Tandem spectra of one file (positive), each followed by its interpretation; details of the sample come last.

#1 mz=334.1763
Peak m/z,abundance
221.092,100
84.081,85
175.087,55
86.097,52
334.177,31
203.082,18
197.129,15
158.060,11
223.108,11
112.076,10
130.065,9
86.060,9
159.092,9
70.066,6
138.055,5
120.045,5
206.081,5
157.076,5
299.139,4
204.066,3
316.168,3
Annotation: C17H24N3O4+ fits the precursor and fragments; [M+H]+ of C17H23N3O4. Structure not assigned. It comes off at 172 s.
Peak formulas, by exact mass: 70.066: C4H8N+; 84.081: C5H10N+; 86.060: C4H8NO+; 86.097: C5H12N+; 112.076: C6H10NO+; 120.045: C7H6NO+; 130.065: C9H8N+; 138.055: C7H8NO2+ loss of C10H16N2O2; 157.076: C10H9N2+ loss of C7H15NO4; 158.060: C10H8NO+ loss of C7H16N2O3; 159.092: C10H11N2+ loss of C7H13NO4; 175.087: C10H11N2O+ loss of C7H13NO3; 197.129: C10H17N2O2+ loss of C7H7NO2; 203.082: C11H11N2O2+ loss of C6H13NO2; 206.081: C11H12NO3+ loss of C6H12N2O; 221.092: C11H13N2O3+ loss of C6H11NO; 223.108: C11H15N2O3+ loss of C6H9NO; 334.177: C17H24N3O4+ precursor

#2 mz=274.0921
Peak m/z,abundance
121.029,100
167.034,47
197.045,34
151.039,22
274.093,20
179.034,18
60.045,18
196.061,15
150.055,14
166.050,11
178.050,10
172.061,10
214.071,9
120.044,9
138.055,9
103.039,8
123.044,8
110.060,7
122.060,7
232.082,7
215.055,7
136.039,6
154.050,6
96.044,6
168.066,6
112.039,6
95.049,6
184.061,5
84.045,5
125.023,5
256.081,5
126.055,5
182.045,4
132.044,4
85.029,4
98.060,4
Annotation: The ion is C11H16NO7+. Likely class: Organooxygen compounds. It comes off at 190 s.
Peak formulas, by exact mass: 60.045: C2H6NO+; 84.045: C4H6NO+ loss of C7H10O6; 85.029: C4H5O2+ loss of C7H11NO5; 95.049: C6H7O+ loss of C5H9NO6; 96.044: C5H6NO+ loss of C6H10O6; 103.039: C4H7O3+ loss of C7H9NO4; 110.060: C6H8NO+ loss of C5H8O6; 112.039: C5H6NO2+ loss of C6H10O5; 120.044: C7H6NO+ loss of C4H10O6; 121.029: C7H5O2+ loss of C4H11NO5; 122.060: C7H8NO+ loss of C4H8O6; 123.044: C7H7O2+ loss of C4H9NO5; 125.023: C6H5O3+ loss of C5H11NO4; 126.055: C6H8NO2+ loss of C5H8O5; 132.044: C8H6NO+ loss of C3H10O6; 136.039: C7H6NO2+ loss of C4H10O5; 138.055: C7H8NO2+ loss of C4H8O5; 150.055: C8H8NO2+ loss of C3H8O5; 151.039: C8H7O3+ loss of C3H9NO4; 154.050: C7H8NO3+ loss of C4H8O4; 166.050: C8H8NO3+ loss of C3H8O4; 167.034: C8H7O4+ loss of C3H9NO3; 168.066: C8H10NO3+ loss of C3H6O4; 172.061: C7H10NO4+ loss of C4H6O3; 178.050: C9H8NO3+ loss of C2H8O4; 179.034: C9H7O4+ loss of C2H9NO3; 182.045: C8H8NO4+ loss of C3H8O3; 184.061: C8H10NO4+ loss of C3H6O3; 196.061: C9H10NO4+ loss of C2H6O3; 197.045: C9H9O5+ loss of C2H7NO2; 214.071: C9H12NO5+ loss of C2H4O2; 215.055: C9H11O6+ loss of C2H5NO; 232.082: C9H14NO6+ loss of C2H2O; 256.081: C11H14NO6+ loss of H2O; 274.093: C11H16NO7+ precursor

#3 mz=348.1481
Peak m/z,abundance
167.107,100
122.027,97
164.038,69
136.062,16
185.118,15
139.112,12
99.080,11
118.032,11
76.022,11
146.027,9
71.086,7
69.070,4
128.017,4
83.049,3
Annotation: Ion C15H26NO6S+, likely [M+H]+ of C15H25NO6S; structure open. Likely class: Carboxylic acids and derivatives. It comes off at 233 s.
Peak formulas, by exact mass: 71.086: C5H11+; 76.022: C2H6NS+; 99.080: C6H11O+; 118.032: C4H8NOS+; 122.027: C3H8NO2S+; 139.112: C9H15O+; 146.027: C5H8NO2S+; 164.038: C5H10NO3S+ loss of C10H16O3; 167.107: C10H15O2+ loss of C5H11NO4S; 185.118: C10H17O3+ loss of C5H9NO3S

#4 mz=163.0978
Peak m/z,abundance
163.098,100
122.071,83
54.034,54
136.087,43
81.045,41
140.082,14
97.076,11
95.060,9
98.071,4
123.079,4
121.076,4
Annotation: The ion is C8H11N4+. It comes off at 583 s.
Peak formulas, by exact mass: 54.034: C3H4N+ loss of C5H7N3; 81.045: C4H5N2+ loss of C4H6N2; 95.060: C5H7N2+ loss of C3H4N2; 97.076: C5H9N2+ loss of C3H2N2; 98.071: C4H8N3+ loss of C4H3N; 121.076: C7H9N2+ loss of CH2N2; 122.071: C6H8N3+ loss of C2H3N; 136.087: C7H10N3+ loss of HCN; 163.098: C8H11N4+ precursor

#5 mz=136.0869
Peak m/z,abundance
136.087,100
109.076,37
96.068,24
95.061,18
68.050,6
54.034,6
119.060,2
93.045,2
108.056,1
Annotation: The ion is C7H10N3+. It comes off at 584 s.
Peak formulas, by exact mass: 54.034: C3H4N+ loss of C4H6N2; 68.050: C4H6N+ loss of C3H4N2; 93.045: C5H5N2+ loss of C2H5N; 95.061: C5H7N2+ loss of C2H3N; 109.076: C6H9N2+ loss of HCN; 119.060: C7H7N2+ loss of NH3; 136.087: C7H10N3+ precursor

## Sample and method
Species named by the depositors: Bacteria
MS platform: Q Exactive
Preparation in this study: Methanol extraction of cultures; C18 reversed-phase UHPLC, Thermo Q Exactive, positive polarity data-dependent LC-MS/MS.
This injection: treatment: iron added; strain: JB182
Study: Cheese culture extracts 20190516
Tags: cheese, bacteria, siderophore
